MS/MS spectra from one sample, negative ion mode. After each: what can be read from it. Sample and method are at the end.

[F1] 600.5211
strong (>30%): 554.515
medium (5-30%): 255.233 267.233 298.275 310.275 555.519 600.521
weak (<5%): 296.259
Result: Ion formula C35H70NO6-; adduct and structure open. Class: Sphingolipids.
Assigned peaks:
- 255.233 C16H31O2-
- 267.233 C17H31O2-
- 296.259 C18H34NO2-
- 298.275 C18H36NO2-
- 310.275 C19H36NO2-
- 554.515 C34H68NO4-
- 600.521 C35H70NO6- (precursor)

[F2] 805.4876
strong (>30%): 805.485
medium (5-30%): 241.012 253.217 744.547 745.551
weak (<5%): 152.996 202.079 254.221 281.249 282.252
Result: Lipid: PI 16:1_16:1 (C41H75O13P, [M-H]-).
Assigned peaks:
- 152.996 C3H6O5P-
- 241.012 C6H10O8P-
- 253.217 C16H29O2-
- 281.249 C18H33O2-
- 805.485 C41H74O13P- (precursor)

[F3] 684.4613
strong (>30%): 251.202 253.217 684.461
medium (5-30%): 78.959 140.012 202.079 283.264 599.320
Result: Head-group and chain ions give phosphatidylethanolamine: PE 16:1_16:2, C37H68NO8P, [M-H]-.
Assigned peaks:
- 78.959 O3P-
- 140.012 C2H7NO4P-
- 251.202 C16H27O2-
- 253.217 C16H29O2-
- 283.264 C18H35O2-
- 684.461 C37H67NO8P- (precursor)

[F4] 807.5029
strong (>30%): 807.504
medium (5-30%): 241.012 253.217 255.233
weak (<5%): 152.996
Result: C41H76O13P-; most likely C41H77O13P as [M-H]-. No structure assigned. Class: Glycerophospholipids.
Assigned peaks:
- 152.996 C3H6O5P-
- 241.012 C6H10O8P-
- 253.217 C16H29O2-
- 255.233 C16H31O2-
- 807.504 C41H76O13P- (precursor)

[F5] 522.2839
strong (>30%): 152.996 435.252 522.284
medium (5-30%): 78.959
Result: Lipid LPS 18:1 (C24H46NO9P, [M-H]-); chains and positions are not fixed.
Assigned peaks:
- 78.959 O3P-
- 152.996 C3H6O5P-
- 435.252 C21H40O7P-
- 522.284 C24H45NO9P- (precursor)

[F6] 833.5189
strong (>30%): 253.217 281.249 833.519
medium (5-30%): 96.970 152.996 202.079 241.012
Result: PI 16:1_18:1, C43H79O13P, [M-H]-; phosphatidylinositol by its class-specific fragments.
Assigned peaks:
- 96.970 H2O4P-
- 152.996 C3H6O5P-
- 241.012 C6H10O8P-
- 253.217 C16H29O2-
- 281.249 C18H33O2-
- 833.519 C43H78O13P- (precursor)

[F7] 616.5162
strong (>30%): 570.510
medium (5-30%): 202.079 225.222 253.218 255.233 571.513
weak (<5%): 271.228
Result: Ion formula C35H70NO7-; adduct and structure open. Class: Sphingolipids.
Assigned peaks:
- 225.222 C15H29O-
- 253.218 C16H29O2-
- 255.233 C16H31O2-
- 271.228 C16H31O3-
- 570.510 C34H68NO5-

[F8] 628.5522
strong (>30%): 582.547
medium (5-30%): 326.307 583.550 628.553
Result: Ion formula C37H74NO6-; adduct and structure open. Class: Sphingolipids.
Assigned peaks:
- 326.307 C20H40NO2-
- 582.547 C36H72NO4-
- 628.553 C37H74NO6- (precursor)

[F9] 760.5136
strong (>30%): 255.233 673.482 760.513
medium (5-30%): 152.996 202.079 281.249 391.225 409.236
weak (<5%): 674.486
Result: Fragments are those of a phosphatidylserine. Mass fits PS 16:0_18:1, C40H76NO10P, as [M-H]-. Chain lengths come from the fragments; sn-positions and double-bond positions are open.
Assigned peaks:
- 152.996 C3H6O5P-
- 255.233 C16H31O2-
- 281.249 C18H33O2-
- 391.225 C19H36O6P-
- 409.236 C19H38O7P-
- 673.482 C37H70O8P-
- 760.513 C40H75NO10P- (precursor)

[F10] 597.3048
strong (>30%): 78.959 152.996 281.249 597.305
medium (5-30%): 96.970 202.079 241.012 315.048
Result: lysophosphatidylinositol; LPI 18:1; C27H51O12P; [M-H]-. The chain is known only by its carbons and double bonds.
Assigned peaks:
- 78.959 O3P-
- 96.970 H2O4P-
- 152.996 C3H6O5P-
- 241.012 C6H10O8P-
- 281.249 C18H33O2-
- 315.048 C9H16O10P-
- 597.305 C27H50O12P- (precursor)

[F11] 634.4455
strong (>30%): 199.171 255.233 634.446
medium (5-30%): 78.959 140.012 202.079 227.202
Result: Head-group and chain ions give phosphatidylethanolamine: PE 12:0_16:0, C33H66NO8P, [M-H]-. The spectrum gives chain length, not branching or attachment site.
Assigned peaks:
- 78.959 O3P-
- 140.012 C2H7NO4P-
- 199.171 C12H23O2-
- 227.202 C14H27O2-
- 255.233 C16H31O2-
- 634.446 C33H65NO8P- (precursor)

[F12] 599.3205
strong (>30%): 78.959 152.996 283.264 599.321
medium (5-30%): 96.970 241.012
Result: Lipid: LPI 18:0 (C27H53O12P, [M-H]-). Branching and the place of the chain on the backbone are not determined.
Assigned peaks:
- 78.959 O3P-
- 96.970 H2O4P-
- 152.996 C3H6O5P-
- 241.012 C6H10O8P-
- 283.264 C18H35O2-
- 599.321 C27H52O12P- (precursor)
